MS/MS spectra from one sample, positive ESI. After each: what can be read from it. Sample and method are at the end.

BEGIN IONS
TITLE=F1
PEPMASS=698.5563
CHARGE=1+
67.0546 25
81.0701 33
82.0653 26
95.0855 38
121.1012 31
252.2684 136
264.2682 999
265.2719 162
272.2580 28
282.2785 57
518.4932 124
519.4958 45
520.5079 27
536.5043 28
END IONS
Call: hexosylceramide; HexCer 18:1;O2/16:1; C40H75NO8; [M+H]+. RT 6.1 min.
Peak formulas, by exact mass: 252.2684: C17H34N+ | 264.2682: C18H34N+ | 282.2785: C18H36NO+ | 518.4932: C34H64NO2+ (loss of C6H12O6)

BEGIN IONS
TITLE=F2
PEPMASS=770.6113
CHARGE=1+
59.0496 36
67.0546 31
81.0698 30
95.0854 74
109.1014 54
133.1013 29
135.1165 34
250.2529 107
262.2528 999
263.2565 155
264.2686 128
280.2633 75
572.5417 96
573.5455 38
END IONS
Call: Likely formula C44H83NO9 ([M+H]+, ion C44H84NO9+). Likely class: Sphingolipids. RT 6.6 min.
Peak formulas, by exact mass: 95.0854: C7H11+ | 109.1014: C8H13+ | 250.2529: C17H32N+ | 262.2528: C18H32N+ | 264.2686: C18H34N+ | 280.2633: C18H34NO+ | 572.5417: C38H70NO2+ (loss of C6H14O7)

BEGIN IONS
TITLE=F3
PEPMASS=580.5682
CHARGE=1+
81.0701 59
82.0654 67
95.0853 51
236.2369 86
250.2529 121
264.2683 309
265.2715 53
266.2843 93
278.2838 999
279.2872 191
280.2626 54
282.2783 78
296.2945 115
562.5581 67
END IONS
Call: ceramide; Cer 37:1;O2; C37H73NO3; [M+H]+. RT 6.1 min.
Peak formulas, by exact mass: 81.0701: C6H9+ | 82.0654: C5H8N+ | 95.0853: C7H11+ | 236.2369: C16H30N+ | 250.2529: C17H32N+ | 264.2683: C18H34N+ | 266.2843: C18H36N+ | 278.2838: C19H36N+ | 280.2626: C18H34NO+ | 282.2783: C18H36NO+ | 296.2945: C19H38NO+ | 562.5581: C37H72NO2+ (loss of H2O)

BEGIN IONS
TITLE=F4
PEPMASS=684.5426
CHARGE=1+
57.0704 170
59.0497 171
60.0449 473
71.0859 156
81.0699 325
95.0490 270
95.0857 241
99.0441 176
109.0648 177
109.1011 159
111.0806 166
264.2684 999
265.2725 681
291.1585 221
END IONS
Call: Level 3: HexCer 18:1;O2/15:1 | C39H73NO8 | [M+H]+. RT 6.2 min.
Peak formulas, by exact mass: 57.0704: C4H9+ | 59.0497: C3H7O+ | 60.0449: C2H6NO+ | 71.0859: C5H11+ | 81.0699: C6H9+ | 95.0490: C6H7O+ | 95.0857: C7H11+ | 99.0441: C5H7O2+ | 109.0648: C7H9O+ | 109.1011: C8H13+ | 111.0806: C7H11O+ | 264.2684: C18H34N+ | 291.1585: C17H23O4+

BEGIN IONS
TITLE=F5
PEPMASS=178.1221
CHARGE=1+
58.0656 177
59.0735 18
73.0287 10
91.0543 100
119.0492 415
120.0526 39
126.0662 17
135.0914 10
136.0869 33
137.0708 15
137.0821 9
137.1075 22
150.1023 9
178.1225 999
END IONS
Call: Ion formula C11H16NO+; adduct and structure open. RT 6.7 min.
Peak formulas, by exact mass: 58.0656: C3H8N+ (loss of C8H8O) | 91.0543: C7H7+ (loss of C4H9NO) | 119.0492: C8H7O+ (loss of C3H9N) | 178.1225: C11H16NO+ (precursor)
Ranked candidates for C11H16NO [M]+: 8% (2-formylphenyl)methyl-trimethylazanium, C[N+](C)(C)Cc1ccccc1C=O | 5% (3-formylphenyl)methyl-trimethylazanium, C[N+](C)(C)Cc1cccc(C=O)c1 | 87% not listed

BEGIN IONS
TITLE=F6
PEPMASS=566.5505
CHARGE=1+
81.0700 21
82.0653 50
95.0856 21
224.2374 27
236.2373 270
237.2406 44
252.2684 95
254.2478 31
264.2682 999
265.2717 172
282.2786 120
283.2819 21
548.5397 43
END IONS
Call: Lipid: Cer 18:1;O2/18:0 (C36H71NO3, [M+H]+). RT 5.7 min.
Peak formulas, by exact mass: 82.0653: C5H8N+ | 236.2373: C16H30N+ | 252.2684: C17H34N+ | 264.2682: C18H34N+ | 282.2786: C18H36NO+ | 548.5397: C36H70NO2+ (loss of H2O)

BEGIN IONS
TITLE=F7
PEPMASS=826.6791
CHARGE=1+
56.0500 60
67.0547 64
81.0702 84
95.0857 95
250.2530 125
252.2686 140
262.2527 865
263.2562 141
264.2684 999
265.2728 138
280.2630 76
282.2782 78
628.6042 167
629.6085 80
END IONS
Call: Likely formula C48H91NO9 ([M+H]+, ion C48H92NO9+). Likely class: Sphingolipids. RT 6.0 min.
Peak formulas, by exact mass: 56.0500: C3H6N+ | 67.0547: C5H7+ | 81.0702: C6H9+ | 95.0857: C7H11+ | 250.2530: C17H32N+ | 252.2686: C17H34N+ | 262.2527: C18H32N+ | 264.2684: C18H34N+ | 280.2630: C18H34NO+ | 282.2782: C18H36NO+ | 628.6042: C42H78NO2+ (loss of C6H14O7)

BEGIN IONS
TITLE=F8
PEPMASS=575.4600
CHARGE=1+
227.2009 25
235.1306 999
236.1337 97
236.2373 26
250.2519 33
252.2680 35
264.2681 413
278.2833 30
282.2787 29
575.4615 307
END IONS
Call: No confident match or formula. RT 6.8 min.

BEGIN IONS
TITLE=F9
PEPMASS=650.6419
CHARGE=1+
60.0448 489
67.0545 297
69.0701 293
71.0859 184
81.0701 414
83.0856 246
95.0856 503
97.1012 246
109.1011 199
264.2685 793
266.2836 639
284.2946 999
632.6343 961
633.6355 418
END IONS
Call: Lipid: Cer 18:1;O2/24:0 (C42H83NO3, [M+H]+). RT 6.3 min.
Peak formulas, by exact mass: 60.0448: C2H6NO+ | 67.0545: C5H7+ | 69.0701: C5H9+ | 71.0859: C5H11+ | 81.0701: C6H9+ | 83.0856: C6H11+ | 95.0856: C7H11+ | 97.1012: C7H13+ | 109.1011: C8H13+ | 264.2685: C18H34N+ | 266.2836: C18H36N+ | 284.2946: C18H38NO+ | 632.6343: C42H82NO2+ (loss of H2O)

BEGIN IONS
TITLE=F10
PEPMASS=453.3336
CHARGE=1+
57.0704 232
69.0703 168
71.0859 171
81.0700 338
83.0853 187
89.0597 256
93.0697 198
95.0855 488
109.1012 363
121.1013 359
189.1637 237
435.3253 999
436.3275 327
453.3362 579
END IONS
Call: Ion formula C30H45O3+; adduct and structure open. RT 5.4 min.
Peak formulas, by exact mass: 57.0704: C4H9+ | 69.0703: C5H9+ | 71.0859: C5H11+ | 81.0700: C6H9+ | 83.0853: C6H11+ | 93.0697: C7H9+ | 95.0855: C7H11+ | 109.1012: C8H13+ | 121.1013: C9H13+ | 189.1637: C14H21+ | 435.3253: C30H43O2+ (loss of H2O) | 453.3362: C30H45O3+ (precursor)

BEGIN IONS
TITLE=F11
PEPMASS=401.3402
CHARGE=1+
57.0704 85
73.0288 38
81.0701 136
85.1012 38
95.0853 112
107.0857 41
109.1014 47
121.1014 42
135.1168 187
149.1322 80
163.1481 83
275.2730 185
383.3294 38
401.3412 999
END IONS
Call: Ion formula C27H45O2+; adduct and structure open. RT 5.8 min.
Peak formulas, by exact mass: 57.0704: C4H9+ | 73.0288: C3H5O2+ | 81.0701: C6H9+ | 85.1012: C6H13+ | 95.0853: C7H11+ | 107.0857: C8H11+ | 109.1014: C8H13+ | 121.1014: C9H13+ | 135.1168: C10H15+ | 149.1322: C11H17+ | 163.1481: C12H19+ | 275.2730: C20H35+ (loss of C7H10O2) | 383.3294: C27H43O+ (loss of H2O) | 401.3412: C27H45O2+ (precursor)

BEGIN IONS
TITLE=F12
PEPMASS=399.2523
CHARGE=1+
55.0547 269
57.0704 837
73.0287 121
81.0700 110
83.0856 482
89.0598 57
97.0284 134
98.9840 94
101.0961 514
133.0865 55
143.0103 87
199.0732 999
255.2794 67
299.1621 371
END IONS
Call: [M+H]+ of C18H39O7P: Tri(butoxyethyl)phosphate, CCCCOCCOP(=O)(OCCOCCCC)OCCOCCCC. Likely class: Organic phosphoric acids and derivatives. RT 6.2 min.
Peak formulas, by exact mass: 55.0547: C4H7+ | 57.0704: C4H9+ (*CCCC) | 73.0287: C3H5O2+ | 81.0700: C6H9+ | 83.0856: C6H11+ | 89.0598: C4H9O2+ | 97.0284: C5H5O2+ | 98.9840: H4O4P+ | 101.0961: C6H13O+ (*CCOCCCC) | 133.0865: C6H13O3+ | 143.0103: C2H8O5P+ | 199.0732: C6H16O5P+ | 299.1621: C12H28O6P+ (*OP(=O)(OCCOCCCC)OCCOCCCC)
Ranked candidates for C18H39O7P [M+H]+: 95% Tri(butoxyethyl)phosphate, CCCCOCCOP(=O)(OCCOCCCC)OCCOCCCC | 5% not listed

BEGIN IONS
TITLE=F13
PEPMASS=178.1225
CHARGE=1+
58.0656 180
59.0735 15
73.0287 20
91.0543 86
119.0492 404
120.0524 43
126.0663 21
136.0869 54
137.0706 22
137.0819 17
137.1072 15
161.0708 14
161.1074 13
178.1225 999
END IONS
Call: Ion formula C11H16NO+; adduct and structure open. RT 6.5 min.
Peak formulas, by exact mass: 58.0656: C3H8N+ (loss of C8H8O) | 91.0543: C7H7+ (loss of C4H9NO) | 119.0492: C8H7O+ (loss of C3H9N) | 178.1225: C11H16NO+ (precursor)
Ranked candidates for C11H16NO [M]+: 8% (2-formylphenyl)methyl-trimethylazanium, C[N+](C)(C)Cc1ccccc1C=O | 5% (3-formylphenyl)methyl-trimethylazanium, C[N+](C)(C)Cc1cccc(C=O)c1 | 87% not listed

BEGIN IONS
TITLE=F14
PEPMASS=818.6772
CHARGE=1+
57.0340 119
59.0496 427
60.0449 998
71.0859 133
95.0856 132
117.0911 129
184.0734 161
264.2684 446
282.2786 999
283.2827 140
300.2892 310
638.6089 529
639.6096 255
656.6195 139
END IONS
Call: Likely formula C46H91NO10 ([M+H]+, ion C46H92NO10+). Likely class: Sphingolipids. RT 5.5 min.
Peak formulas, by exact mass: 57.0340: C3H5O+ | 59.0496: C3H7O+ | 60.0449: C2H6NO+ | 71.0859: C5H11+ | 95.0856: C7H11+ | 117.0911: C6H13O2+ | 184.0734: C9H12O4+• | 264.2684: C18H34N+ | 282.2786: C18H36NO+ | 300.2892: C18H38NO2+ | 638.6089: C40H80NO4+ (loss of C6H12O6) | 656.6195: C40H82NO5+ (loss of C6H10O5)

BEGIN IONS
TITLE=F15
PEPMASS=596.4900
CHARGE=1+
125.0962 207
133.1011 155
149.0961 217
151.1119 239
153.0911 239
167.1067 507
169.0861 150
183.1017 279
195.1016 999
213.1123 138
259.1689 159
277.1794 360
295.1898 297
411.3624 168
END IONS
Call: Likely formula C35H62O6 ([M+NH4]+, ion C35H66NO6+). RT 6.1 min.
Peak formulas, by exact mass: 125.0962: C8H13O+ | 133.1011: C10H13+ | 149.0961: C10H13O+ | 151.1119: C10H15O+ | 153.0911: C9H13O2+ | 167.1067: C10H15O2+ | 169.0861: C9H13O3+ | 183.1017: C10H15O3+ | 195.1016: C11H15O3+ | 213.1123: C11H17O4+ | 259.1689: C17H23O2+ | 277.1794: C17H25O3+ | 295.1898: C17H27O4+

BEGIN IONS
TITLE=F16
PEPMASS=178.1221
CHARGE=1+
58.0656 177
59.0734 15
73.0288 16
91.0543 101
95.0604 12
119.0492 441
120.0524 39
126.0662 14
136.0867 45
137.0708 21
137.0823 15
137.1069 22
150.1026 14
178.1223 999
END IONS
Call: Ion formula C11H16NO+; adduct and structure open. RT 6.9 min.
Peak formulas, by exact mass: 58.0656: C3H8N+ (loss of C8H8O) | 91.0543: C7H7+ (loss of C4H9NO) | 119.0492: C8H7O+ (loss of C3H9N) | 178.1223: C11H16NO+ (precursor)
Ranked candidates for C11H16NO [M]+: 8% (2-formylphenyl)methyl-trimethylazanium, C[N+](C)(C)Cc1ccccc1C=O | 5% (3-formylphenyl)methyl-trimethylazanium, C[N+](C)(C)Cc1cccc(C=O)c1 | 87% not listed

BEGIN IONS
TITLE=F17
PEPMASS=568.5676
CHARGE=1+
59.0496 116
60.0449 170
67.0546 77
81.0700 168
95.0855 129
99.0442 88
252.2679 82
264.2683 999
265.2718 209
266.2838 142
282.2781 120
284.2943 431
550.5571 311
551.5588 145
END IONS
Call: Likely formula C36H73NO3 ([M+H]+, ion C36H74NO3+). Likely class: Sphingolipids. RT 6.4 min.
Peak formulas, by exact mass: 59.0496: C3H7O+ | 60.0449: C2H6NO+ | 67.0546: C5H7+ | 81.0700: C6H9+ | 95.0855: C7H11+ | 99.0442: C5H7O2+ | 252.2679: C17H34N+ | 264.2683: C18H34N+ | 266.2838: C18H36N+ | 282.2781: C18H36NO+ | 284.2943: C18H38NO+ | 550.5571: C36H72NO2+ (loss of H2O)

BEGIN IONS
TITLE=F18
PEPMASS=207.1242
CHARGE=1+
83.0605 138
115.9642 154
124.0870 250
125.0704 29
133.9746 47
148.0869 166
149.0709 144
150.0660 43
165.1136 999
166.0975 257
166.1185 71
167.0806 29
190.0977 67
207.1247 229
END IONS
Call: Likely formula C10H14N4O ([M+H]+, ion C10H15N4O+). RT 6.5 min.
Peak formulas, by exact mass: 83.0605: C4H7N2+ (loss of C6H8N2O) | 124.0870: C6H10N3+ (loss of C4H5NO) | 148.0869: C8H10N3+ (loss of C2H5NO) | 149.0709: C8H9N2O+ (loss of C2H6N2) | 150.0660: C7H8N3O+ (loss of C3H7N) | 165.1136: C8H13N4+ (loss of C2H2O) | 166.0975: C8H12N3O+ (loss of C2H3N) | 190.0977: C10H12N3O+ (loss of NH3) | 207.1247: C10H15N4O+ (precursor)

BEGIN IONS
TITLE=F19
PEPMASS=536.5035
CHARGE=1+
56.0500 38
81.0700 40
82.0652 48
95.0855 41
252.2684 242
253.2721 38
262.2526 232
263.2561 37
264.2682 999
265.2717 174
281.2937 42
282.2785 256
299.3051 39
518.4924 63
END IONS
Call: Fragments are those of a ceramide. Mass fits Cer 18:1;O2/16:1, C34H65NO3, as [M+H]+. RT 6.7 min.
Peak formulas, by exact mass: 82.0652: C5H8N+ | 95.0855: C7H11+ | 252.2684: C17H34N+ | 262.2526: C18H32N+ | 264.2682: C18H34N+ | 282.2785: C18H36NO+ | 518.4924: C34H64NO2+ (loss of H2O)

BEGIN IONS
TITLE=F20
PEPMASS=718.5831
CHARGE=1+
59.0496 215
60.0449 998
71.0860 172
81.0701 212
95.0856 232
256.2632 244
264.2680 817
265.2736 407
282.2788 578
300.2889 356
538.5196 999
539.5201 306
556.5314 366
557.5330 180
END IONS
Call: Likely formula C40H79NO9 ([M+H]+, ion C40H80NO9+). Likely class: Fatty Acyls. RT 6.0 min.
Peak formulas, by exact mass: 59.0496: C3H7O+ | 60.0449: C2H6NO+ | 71.0860: C5H11+ | 81.0701: C6H9+ | 95.0856: C7H11+ | 256.2632: C16H34NO+ | 264.2680: C18H34N+ | 282.2788: C18H36NO+ | 300.2889: C18H38NO2+ | 538.5196: C34H68NO3+ (loss of C6H12O6) | 556.5314: C34H70NO4+ (loss of C6H10O5)

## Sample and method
Source: Homo sapiens
MS platform: Q Exactive
Material: feces
Extract: ethanol-water (9:1)
Method: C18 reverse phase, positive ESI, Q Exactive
Time: day 1
Accession: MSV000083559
